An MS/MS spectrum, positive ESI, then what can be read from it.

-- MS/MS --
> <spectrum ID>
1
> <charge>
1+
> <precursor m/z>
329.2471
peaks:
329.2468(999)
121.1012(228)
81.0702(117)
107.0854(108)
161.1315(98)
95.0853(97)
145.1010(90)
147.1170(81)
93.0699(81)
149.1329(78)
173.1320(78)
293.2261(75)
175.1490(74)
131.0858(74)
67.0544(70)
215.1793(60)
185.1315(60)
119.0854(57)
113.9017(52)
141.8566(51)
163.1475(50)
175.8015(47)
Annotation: Composition C22H33O2+; not identified further. Estimated probability 1.00. tR 7.7 min.
Annotated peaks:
- 329.2468 C22H33O2+ precursor
- 293.2261 C22H29+ (loss of 2 H2O)
- 215.1793 C16H23+ (loss of C6H10O2)
- 185.1315 C14H17+ (loss of C8H16O2)
- 175.1490 C13H19+ (loss of C9H14O2)
- 173.1320 C13H17+ (loss of C9H16O2)
- 163.1475 C12H19+ (loss of C10H14O2)
- 161.1315 C12H17+ (loss of C10H16O2)
- 149.1329 C11H17+ (loss of C11H16O2)
- 147.1170 C11H15+ (loss of C11H18O2)
- 145.1010 C11H13+ (loss of C11H20O2)
- 131.0858 C10H11+ (loss of C12H22O2)
- 121.1012 C9H13+
- 119.0854 C9H11+
- 107.0854 C8H11+
- 95.0853 C7H11+
- 93.0699 C7H9+
- 81.0702 C6H9+
- 67.0544 C5H7+

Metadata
Species: Rattus
Mass spectrometer: Q Exactive
Preparation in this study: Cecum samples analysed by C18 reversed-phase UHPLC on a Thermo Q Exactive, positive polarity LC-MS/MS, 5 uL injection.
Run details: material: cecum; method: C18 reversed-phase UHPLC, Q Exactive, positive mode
Project: SEED - Rat Cecum
